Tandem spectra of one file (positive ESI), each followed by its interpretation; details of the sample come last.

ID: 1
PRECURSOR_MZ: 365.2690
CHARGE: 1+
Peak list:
81.0702 = 8 <C6H9+>
85.1014 = 80 <C6H13+>
95.0856 = 10 <C7H11+>
107.0857 = 10 <C8H11+>
119.0857 = 14 <C9H11+>
131.0856 = 12 <C10H11+>
133.1014 = 11
145.1013 = 12
147.1170 = 10 <C11H15+>
157.1014 = 10 <C12H13+>
159.1169 = 8 <C12H15+>
171.1170 = 13 <C13H15+ (loss of C9H22O4)>
173.1327 = 100 <C13H17+ (loss of C9H20O4)>
185.1327 = 20 <C14H17+ (loss of C8H20O4)>
187.1483 = 11 <C14H19+ (loss of C8H18O4)>
191.1433 = 8 <C13H19O+ (loss of C9H18O3)>
197.1328 = 13 <C15H17+ (loss of C7H20O4)>
199.1483 = 11 <C15H19+ (loss of C7H18O4)>
215.1433 = 8
217.1590 = 11 <C15H21O+ (loss of C7H16O3)>
311.2374 = 14 <C22H31O+ (loss of 3 H2O)>
329.2478 = 29 <C22H33O2+ (loss of 2 H2O)>
END
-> The ion is C22H37O4+. (p = 1.00). Observed at 10.2 min.

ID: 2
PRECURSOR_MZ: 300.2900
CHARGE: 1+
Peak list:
81.0702 = 19 <C6H9+>
83.0858 = 28 <C6H11+>
95.0857 = 23 <C7H11+>
97.0650 = 9 <C6H9O+>
97.1013 = 29 <C7H13+>
100.0758 = 12 <C5H10NO+>
107.0858 = 8 <C8H11+ (loss of C10H27NO2)>
109.1013 = 15 <C8H13+ (loss of C10H25NO2)>
111.0806 = 10 <C7H11O+ (loss of C11H27NO)>
111.1170 = 15 <C8H15+ (loss of C10H23NO2)>
114.0916 = 13 <C6H12NO+ (loss of C12H26O)>
121.1013 = 15
123.1170 = 7 <C9H15+ (loss of C9H23NO2)>
125.0962 = 7 <C8H13O+ (loss of C10H25NO)>
128.1073 = 8 <C7H14NO+ (loss of C11H24O)>
135.1170 = 19 <C10H15+ (loss of C8H23NO2)>
149.1327 = 15 <C11H17+ (loss of C7H21NO2)>
163.1484 = 9 <C12H19+ (loss of C6H19NO2)>
177.1638 = 7
247.2424 = 29 <C18H31+ (loss of 2 H2O + NH3)>
265.2529 = 30 <C18H33O+ (loss of H2O + NH3)>
282.2796 = 100 <C18H36NO+ (loss of H2O)>
END
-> The ion is C18H38NO2+. (p = 1.00). Observed at 10.1 min.

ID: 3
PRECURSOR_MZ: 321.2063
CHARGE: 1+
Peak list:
95.0856 = 28 <C7H11+>
97.0285 = 85 <C5H5O2+>
107.0855 = 25 <C8H11+>
109.1014 = 29 <C8H13+>
119.0856 = 19 <C9H11+>
121.1012 = 26
133.1013 = 21
159.1172 = 19 <C12H15+ (loss of C7H14O4)>
173.1325 = 19 <C13H17+ (loss of C6H12O4)>
177.1277 = 28 <C12H17O+ (loss of C7H12O3)>
191.1431 = 18 <C13H19O+ (loss of C6H10O3)>
201.1273 = 20 <C14H17O+ (loss of C5H12O3)>
215.1068 = 18
219.1381 = 31 <C14H19O2+ (loss of C5H10O2)>
229.1590 = 31 <C16H21O+ (loss of C3H8O3)>
243.1739 = 17 <C17H23O+ (loss of C2H6O3)>
247.1695 = 23 <C16H23O2+ (loss of C3H6O2)>
271.1696 = 37 <C18H23O2+ (loss of CH6O2)>
289.1804 = 63 <C18H25O3+ (loss of CH4O)>
303.1959 = 35 <C19H27O3+ (loss of H2O)>
303.2318 = 23
321.2062 = 100 <C19H29O4+ (precursor)>
END
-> The ion is C19H29O4+. (p = 1.00). Observed at 10.2 min.

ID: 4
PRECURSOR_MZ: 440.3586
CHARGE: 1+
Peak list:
81.0702 = 5 <C6H9+>
83.0860 = 4
85.0650 = 3
85.1014 = 20 <C6H13+>
87.0441 = 3
89.0598 = 100 <C4H9O2+>
93.0699 = 4
95.0856 = 5 <C7H11+>
107.0856 = 7 <C8H11+>
109.0649 = 3
109.1015 = 5 <C8H13+>
119.0858 = 4 <C9H11+>
121.1014 = 3
133.0861 = 54
135.0805 = 4
157.1016 = 3
159.1169 = 4
177.1123 = 14 <C8H17O4+>
229.2163 = 9 <C14H29O2+>
273.2433 = 3
283.1750 = 17 <C12H27O7+ (loss of C10H23N)>
423.3321 = 16 <C22H47O7+ (loss of NH3)>
END
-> Ion C22H50NO7+, likely [M+NH4]+ of C22H46O7; structure open. Likely class: Organooxygen compounds. (p = 0.95). Observed at 10.2 min.
Chance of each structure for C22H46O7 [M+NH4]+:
45% CCCCCCCCCCOCCOCCOCCOCCOCCOCCO
6% CC(C)CCCCCCCOCCOCCOCCOCCOCCOCCO
49% other

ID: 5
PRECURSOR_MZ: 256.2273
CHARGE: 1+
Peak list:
81.0701 = 73 <C6H9+ (loss of C9H21NO2)>
83.0858 = 51 <C6H11+ (loss of C9H19NO2)>
93.0701 = 18 <C7H9+ (loss of C8H21NO2)>
95.0856 = 100 <C7H11+ (loss of C8H19NO2)>
97.1013 = 78 <C7H13+ (loss of C8H17NO2)>
107.0857 = 17 <C8H11+ (loss of C7H19NO2)>
109.1013 = 54 <C8H13+ (loss of C7H17NO2)>
111.1169 = 33 <C8H15+ (loss of C7H15NO2)>
119.0857 = 18 <C9H11+ (loss of C6H19NO2)>
121.1013 = 48
123.1170 = 33 <C9H15+ (loss of C6H15NO2)>
133.1013 = 29
135.1169 = 18 <C10H15+ (loss of C5H15NO2)>
137.1327 = 20 <C10H17+ (loss of C5H13NO2)>
139.1118 = 26 <C9H15O+ (loss of C6H15NO)>
147.1168 = 30
151.1119 = 17
161.1327 = 15 <C12H17+ (loss of C3H13NO2)>
165.1277 = 15
203.1797 = 80 <C15H23+ (loss of 2 H2O + NH3)>
221.1903 = 46 <C15H25O+ (loss of H2O + NH3)>
256.2275 = 36 <C15H30NO2+ (precursor)>
END
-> The ion is C15H30NO2+. (p = 0.99). Observed at 10.0 min.

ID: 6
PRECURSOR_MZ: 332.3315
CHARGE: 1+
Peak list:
91.0543 = 36 <C7H7+>
95.0857 = 1
109.1011 = 1
119.0857 = 1
240.2688 = 24 <C16H34N+ (loss of C7H8)>
279.1961 = 1
315.1964 = 1
332.3316 = 100 <C23H42N+ (precursor)>
END
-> The ion is C23H42N+. Likely class: Benzene and substituted derivatives. (p = 1.00). Observed at 10.1 min.

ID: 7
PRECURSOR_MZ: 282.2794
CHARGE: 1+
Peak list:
81.0702 = 32 <C6H9+>
83.0858 = 49 <C6H11+ (loss of C12H25NO)>
93.0700 = 16 <C7H9+ (loss of C11H27NO)>
95.0856 = 42 <C7H11+ (loss of C11H25NO)>
97.0649 = 18 <C6H9O+ (loss of C12H27N)>
97.1013 = 55 <C7H13+ (loss of C11H23NO)>
100.0759 = 19 <C5H10NO+ (loss of C13H26)>
107.0856 = 18 <C8H11+ (loss of C10H25NO)>
109.1013 = 25 <C8H13+ (loss of C10H23NO)>
111.0805 = 17 <C7H11O+ (loss of C11H25N)>
111.1169 = 25 <C8H15+ (loss of C10H21NO)>
114.0915 = 22 <C6H12NO+ (loss of C12H24)>
121.1013 = 28
125.0963 = 13 <C8H13O+ (loss of C10H23N)>
128.1071 = 13 <C7H14NO+ (loss of C11H22)>
135.1169 = 33 <C10H15+ (loss of C8H21NO)>
139.1120 = 11 <C9H15O+ (loss of C9H21N)>
149.1327 = 27 <C11H17+ (loss of C7H19NO)>
163.1482 = 15
247.2423 = 45 <C18H31+ (loss of H2O + NH3)>
265.2528 = 37 <C18H33O+ (loss of NH3)>
282.2791 = 100 <C18H36NO+ (precursor)>
END
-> The ion is C18H36NO+. Likely class: Fatty Acyls. (p = 1.00). Observed at 10.1 min.

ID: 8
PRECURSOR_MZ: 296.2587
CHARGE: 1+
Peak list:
79.0545 = 15 <C6H7+>
81.0702 = 50 <C6H9+>
83.0857 = 27 <C6H11+>
93.0700 = 28 <C7H9+>
95.0856 = 52 <C7H11+>
97.0648 = 12 <C6H9O+ (loss of C12H25NO)>
97.1013 = 12 <C7H13+ (loss of C11H21NO2)>
107.0857 = 32 <C8H11+ (loss of C10H23NO2)>
109.1013 = 32 <C8H13+ (loss of C10H21NO2)>
121.1013 = 38
123.1169 = 19 <C9H15+ (loss of C9H19NO2)>
133.1014 = 10
135.1170 = 36 <C10H15+ (loss of C8H19NO2)>
137.1326 = 11 <C10H17+ (loss of C8H17NO2)>
149.1325 = 17 <C11H17+ (loss of C7H17NO2)>
153.1275 = 57 <C10H17O+ (loss of C8H17NO)>
233.2264 = 19 <C17H29+ (loss of CH5NO2)>
243.2109 = 17 <C18H27+ (loss of 2 H2O + NH3)>
255.1386 = 10
261.2218 = 33 <C18H29O+ (loss of H2O + NH3)>
279.2321 = 100 <C18H31O2+ (loss of NH3)>
296.2594 = 31 <C18H34NO2+ (precursor)>
END
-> The ion is C18H34NO2+. (p = 1.00). Observed at 10.2 min.

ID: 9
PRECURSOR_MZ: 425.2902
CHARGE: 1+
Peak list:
81.0701 = 25 <C6H9+>
83.0493 = 38 <C5H7O+>
93.0700 = 24 <C7H9+>
95.0492 = 39 <C6H7O+>
95.0856 = 25 <C7H11+>
107.0856 = 21 <C8H11+>
109.0649 = 22 <C7H9O+>
109.1013 = 100 <C8H13+>
119.0857 = 15 <C9H11+>
121.1013 = 23
123.1169 = 23 <C9H15+>
133.1013 = 15
135.1169 = 21 <C10H15+>
145.1013 = 23
151.1118 = 20 <C10H15O+>
155.0704 = 41 <C8H11O3+>
159.1170 = 30 <C12H15+>
177.1277 = 15 <C12H17O+>
193.1588 = 34 <C13H21O+>
321.2066 = 50 <C19H29O4+ (loss of C5H12O2)>
389.2692 = 59 <C24H37O4+ (loss of 2 H2O)>
407.2806 = 16 <C24H39O5+ (loss of H2O)>
END
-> The ion is C24H41O6+. (p = 1.00). Observed at 10.1 min.

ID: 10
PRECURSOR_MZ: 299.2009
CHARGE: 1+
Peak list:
81.0701 = 3
95.0856 = 4
107.0857 = 20 <C8H11+ (loss of C12H16O2)>
109.1013 = 4 <C8H13+ (loss of C12H14O2)>
119.0856 = 3
121.1012 = 4
133.1013 = 4
145.1013 = 3
149.0963 = 100 <C10H13O+ (loss of C10H14O)>
151.1121 = 3
157.1013 = 4
171.1174 = 3
183.1171 = 3
187.1121 = 3
197.1327 = 5 <C15H17+ (loss of C5H10O2)>
225.1280 = 3
239.1437 = 5 <C17H19O+ (loss of C3H8O)>
239.1799 = 9 <C18H23+ (loss of C2H4O2)>
257.1906 = 6 <C18H25O+ (loss of C2H2O)>
281.1544 = 3
281.1904 = 6 <C20H25O+ (loss of H2O)>
299.2011 = 37 <C20H27O2+ (precursor)>
END
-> The ion is C20H27O2+. (p = 1.00). Observed at 10.0 min.

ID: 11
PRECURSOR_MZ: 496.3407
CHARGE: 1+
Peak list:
81.0701 = 16 <C6H9+>
86.0965 = 16 <C5H12N+>
93.0700 = 13 <C7H9+>
95.0493 = 12 <C6H7O+>
95.0858 = 20 <C7H11+>
104.1071 = 79 <C5H14NO+>
105.0697 = 11 <C8H9+>
107.0859 = 22 <C8H11+>
109.0650 = 10 <C7H9O+>
109.1015 = 19 <C8H13+>
119.0858 = 14 <C9H11+>
121.1013 = 15
123.1168 = 11 <C9H15+>
133.1011 = 16
135.0808 = 12
145.1016 = 14
149.0963 = 11 <C10H13O+>
159.1169 = 11 <C12H15+>
171.1172 = 10 <C13H15+>
184.0735 = 100 <C5H15NO4P+>
299.2591 = 17 <C18H35O3+ (loss of C6H16NO4P)>
496.3480 = 21
END
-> Fragments are those of a lysophosphatidylcholine. Mass fits LPC 16:0, C24H50NO7P, as [M+H]+. Branching and the place of the chain on the backbone are not determined. Observed at 10.1 min.

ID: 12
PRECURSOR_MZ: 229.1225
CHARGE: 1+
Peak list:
81.0337 = 69 <C5H5O+ (loss of C10H12O)>
95.0492 = 4 <C6H7O+ (loss of C9H10O)>
95.0856 = 10 <C7H11+ (loss of C8H6O2)>
105.0699 = 13 <C8H9+ (loss of C7H8O2)>
119.0856 = 19 <C9H11+ (loss of C6H6O2)>
123.0805 = 11 <C8H11O+ (loss of C7H6O)>
131.0856 = 4 <C10H11+ (loss of C5H6O2)>
133.1012 = 13
143.0856 = 4 <C11H11+ (loss of C4H6O2)>
145.0649 = 7 <C10H9O+ (loss of C5H8O)>
145.1013 = 3
157.1014 = 3 <C12H13+ (loss of C3H4O2)>
159.0806 = 4 <C11H11O+ (loss of C4H6O)>
159.1170 = 7 <C12H15+ (loss of C3H2O2)>
161.0962 = 55 <C11H13O+ (loss of C4H4O)>
169.1013 = 4 <C13H13+ (loss of C2H4O2)>
183.1170 = 3 <C14H15+ (loss of CH2O2)>
185.0962 = 25 <C13H13O+ (loss of C2H4O)>
187.1118 = 31 <C13H15O+ (loss of C2H2O)>
200.1197 = 4
214.0990 = 24 <C14H14O2+•>
229.1226 = 100 <C15H17O2+ (precursor)>
END
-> The ion is C15H17O2+. (p = 1.00). Observed at 10.1 min.

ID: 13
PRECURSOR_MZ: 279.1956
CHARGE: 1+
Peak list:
93.0701 = 5 <C7H9+ (loss of C10H18O3)>
95.0857 = 7 <C7H11+ (loss of C10H16O3)>
107.0856 = 6 <C8H11+ (loss of C9H16O3)>
119.0857 = 6 <C9H11+ (loss of C8H16O3)>
131.0859 = 6 <C10H11+ (loss of C7H16O3)>
133.1012 = 5
145.1013 = 12
149.0236 = 6
149.0965 = 6 <C10H13O+ (loss of C7H14O2)>
159.1171 = 14 <C12H15+ (loss of C5H12O3)>
173.1329 = 5 <C13H17+ (loss of C4H10O3)>
187.1121 = 6
187.1482 = 6 <C14H19+ (loss of C3H8O3)>
189.1277 = 9 <C13H17O+ (loss of C4H10O2)>
191.1067 = 6 <C12H15O2+ (loss of C5H12O)>
201.1640 = 16 <C15H21+ (loss of C2H6O3)>
211.1485 = 8
219.1386 = 5 <C14H19O2+ (loss of C3H8O)>
219.1746 = 65 <C15H23O+ (loss of C2H4O2)>
229.1591 = 29 <C16H21O+ (loss of CH6O2)>
247.1696 = 100 <C16H23O2+ (loss of CH4O)>
279.1962 = 11 <C17H27O3+ (precursor)>
END
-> Level 3: related to the [M+H]+ ion of Methyl jasmonate, CCC=CCC1C(=O)CCC1CC(=O)OC, with +C4H6 (+54.0470 Da). That gives C17H26O3 ([M+H]+). The link is tentative. Observed at 10.1 min.

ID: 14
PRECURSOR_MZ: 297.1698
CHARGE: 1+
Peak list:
81.0702 = 7 <C6H9+>
95.0856 = 7 <C7H11+>
107.0856 = 94 <C8H11+ (loss of C8H14O5)>
109.1013 = 17 <C8H13+ (loss of C8H12O5)>
111.0441 = 12 <C6H7O2+ (loss of C10H18O3)>
117.0700 = 5 <C9H9+ (loss of C7H16O5)>
119.0856 = 6 <C9H11+ (loss of C7H14O5)>
123.1169 = 5 <C9H15+ (loss of C7H10O5)>
125.0962 = 10 <C8H13O+ (loss of C8H12O4)>
135.0805 = 85
137.0962 = 11 <C9H13O+ (loss of C7H12O4)>
153.0912 = 37 <C9H13O2+ (loss of C7H12O3)>
163.0756 = 100 <C10H11O2+ (loss of C6H14O3)>
167.1068 = 16 <C10H15O2+ (loss of C6H10O3)>
181.0861 = 20 <C10H13O3+ (loss of C6H12O2)>
195.1018 = 9 <C11H15O3+ (loss of C5H10O2)>
199.0963 = 9 <C10H15O4+ (loss of C6H10O)>
209.0811 = 16 <C11H13O4+ (loss of C5H12O)>
209.1537 = 30 <C13H21O2+ (loss of C3H4O3)>
233.1538 = 11 <C15H21O2+ (loss of CH2O2 + H2O)>
237.1467 = 7
279.2318 = 9
END
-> The ion is C16H25O5+. (p = 0.99). Observed at 10.1 min.

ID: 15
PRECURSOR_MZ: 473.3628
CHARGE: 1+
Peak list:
81.0702 = 4 <C6H9+>
83.0857 = 3 <C6H11+>
93.0700 = 4 <C7H9+>
95.0857 = 5 <C7H11+>
97.1013 = 6 <C7H13+>
107.0856 = 8 <C8H11+>
109.1014 = 6 <C8H13+>
119.0856 = 4 <C9H11+>
121.1013 = 4
123.1169 = 3 <C9H15+>
133.1011 = 3
135.1169 = 6 <C10H15+>
145.1013 = 3
151.0756 = 5 <C9H11O2+>
221.1169 = 3 <C13H17O3+>
223.1319 = 5
247.1698 = 3 <C16H23O2+>
259.1694 = 3 <C17H23O2+>
277.1802 = 25 <C17H25O3+ (loss of C13H24O)>
437.3441 = 3
455.3549 = 5
473.3629 = 100 <C30H49O4+ (precursor)>
END
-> The ion is C30H49O4+. (p = 1.00). Observed at 10.1 min.

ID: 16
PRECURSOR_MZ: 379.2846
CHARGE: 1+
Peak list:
81.0701 = 44 <C6H9+>
93.0700 = 30 <C7H9+>
95.0856 = 61 <C7H11+>
97.1012 = 100 <C7H13+>
105.0700 = 36 <C8H9+>
107.0856 = 67 <C8H11+>
109.1014 = 74 <C8H13+>
119.0857 = 64 <C9H11+>
121.1013 = 47
131.0855 = 35 <C10H11+>
133.1014 = 45
145.1013 = 61
157.1012 = 34 <C12H13+>
159.1171 = 43 <C12H15+>
171.1169 = 29 <C13H15+>
173.1326 = 42 <C13H17+>
175.1481 = 34 <C13H19+>
185.1328 = 26 <C14H17+ (loss of C9H22O4)>
187.1481 = 46 <C14H19+ (loss of C9H20O4)>
191.1432 = 29 <C13H19O+ (loss of C10H20O3)>
313.2539 = 30 <C22H33O+ (loss of CH6O3)>
343.2631 = 31 <C23H35O2+ (loss of 2 H2O)>
END
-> Ion C23H39O4+, likely [M+H]+ of C23H38O4; structure open. (p = 0.78). Observed at 10.1 min.

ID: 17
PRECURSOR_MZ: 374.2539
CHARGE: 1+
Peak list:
88.0758 = 23
95.0857 = 21 <C7H11+>
107.0856 = 74 <C8H11+>
121.1013 = 20
135.0805 = 50
141.0913 = 29 <C8H13O2+>
149.0963 = 26 <C10H13O+>
153.0910 = 32 <C9H13O2+>
163.0755 = 100 <C10H11O2+>
167.1071 = 31 <C10H15O2+>
181.0863 = 22 <C10H13O3+ (loss of C9H23NO3)>
195.1013 = 29 <C11H15O3+ (loss of C8H21NO3)>
209.0809 = 74
209.1536 = 60 <C13H21O2+ (loss of C6H15NO4)>
213.1119 = 29 <C11H17O4+ (loss of C8H19NO2)>
237.1470 = 22
241.1067 = 18
269.1751 = 74 <C15H25O4+ (loss of C4H11NO2)>
297.1692 = 92 <C16H25O5+ (loss of C3H11NO)>
326.3420 = 55
339.1996 = 15
357.2054 = 17
END
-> The ion is C19H36NO6+. (p = 0.97). Observed at 10.1 min.

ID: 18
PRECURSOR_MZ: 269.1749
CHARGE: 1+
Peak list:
81.0701 = 9 <C6H9+ (loss of C9H16O4)>
93.0698 = 7 <C7H9+ (loss of C8H16O4)>
95.0857 = 9 <C7H11+ (loss of C8H14O4)>
107.0857 = 95 <C8H11+ (loss of C7H14O4)>
109.1016 = 13 <C8H13+ (loss of C7H12O4)>
111.0442 = 10 <C6H7O2+ (loss of C9H18O2)>
119.0857 = 11 <C9H11+ (loss of C6H14O4)>
121.1015 = 8
125.0962 = 7 <C8H13O+ (loss of C7H12O3)>
135.0806 = 100
153.0912 = 34 <C9H13O2+ (loss of C6H12O2)>
163.0756 = 91
167.1070 = 14 <C10H15O2+ (loss of C5H10O2)>
181.0860 = 11 <C10H13O3+ (loss of C5H12O)>
199.0964 = 8 <C10H15O4+ (loss of C5H10)>
209.1330 = 8
209.1538 = 29 <C13H21O2+ (loss of C2H4O2)>
219.1387 = 10 <C14H19O2+ (loss of CH6O2)>
227.1439 = 9
237.1498 = 9 <C14H21O3+ (loss of CH4O)>
241.1599 = 7
251.1436 = 11
END
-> The ion is C15H25O4+. (p = 0.99). Observed at 10.2 min.

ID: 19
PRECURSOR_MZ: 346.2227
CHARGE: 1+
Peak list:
107.0856 = 53 <C8H11+>
111.0441 = 5 <C6H7O2+>
113.0597 = 8 <C6H9O2+>
125.0961 = 5 <C8H13O+>
135.0804 = 46
137.0961 = 8 <C9H13O+>
141.0910 = 4 <C8H13O2+>
153.0911 = 31 <C9H13O2+ (loss of C8H19NO4)>
163.0754 = 100 <C10H11O2+ (loss of C7H21NO4)>
167.1068 = 21 <C10H15O2+ (loss of C7H17NO4)>
181.0860 = 23 <C10H13O3+ (loss of C7H19NO3)>
195.1017 = 20
199.0965 = 12 <C10H15O4+ (loss of C7H17NO2)>
209.0810 = 51
209.1537 = 60 <C13H21O2+ (loss of C4H11NO4)>
213.1122 = 26 <C11H17O4+ (loss of C6H15NO2)>
219.1381 = 4 <C14H19O2+ (loss of C3H13NO4)>
227.1277 = 4 <C12H19O4+ (loss of C5H13NO2)>
237.1486 = 21 <C14H21O3+ (loss of C3H11NO3)>
241.1071 = 14
269.1749 = 50 <C15H25O4+ (loss of C2H7NO2)>
297.1698 = 40 <C16H25O5+ (loss of CH7NO)>
END
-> Ion C17H32NO6+, likely [M+NH4]+ of C17H28O6; structure open. (p = 0.99). Observed at 10.1 min.

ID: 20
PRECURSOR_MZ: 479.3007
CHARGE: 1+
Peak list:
81.0702 = 27 <C6H9+>
83.0494 = 42 <C5H7O+>
93.0700 = 27 <C7H9+>
95.0857 = 16 <C7H11+>
105.0700 = 19 <C8H9+>
107.0857 = 25 <C8H11+>
109.0650 = 21 <C7H9O+>
109.1014 = 100 <C8H13+>
119.0856 = 14 <C9H11+>
121.1014 = 20
123.1170 = 24 <C9H15+>
133.0649 = 18 <C9H9O+>
145.1014 = 38
147.0808 = 15 <C10H11O+>
151.1120 = 24 <C10H15O+>
159.1171 = 25 <C12H15+>
187.1119 = 17 <C13H15O+>
193.1589 = 40 <C13H21O+>
201.1277 = 14 <C14H17O+>
205.1227 = 19 <C13H17O2+>
229.1225 = 16 <C15H17O2+>
393.2282 = 18 <C22H33O6+ (loss of C5H10O)>
END
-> The ion is C27H43O7+. (p = 1.00). Observed at 10.2 min.

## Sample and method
Source given for the study: Ocean Environmental Samples
Instrument: Q Exactive
Study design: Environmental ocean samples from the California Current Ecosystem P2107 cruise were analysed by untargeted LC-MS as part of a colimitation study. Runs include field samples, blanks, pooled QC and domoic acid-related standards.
Method: Q Exactive
Project: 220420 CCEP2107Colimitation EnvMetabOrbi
Keywords: Ocean
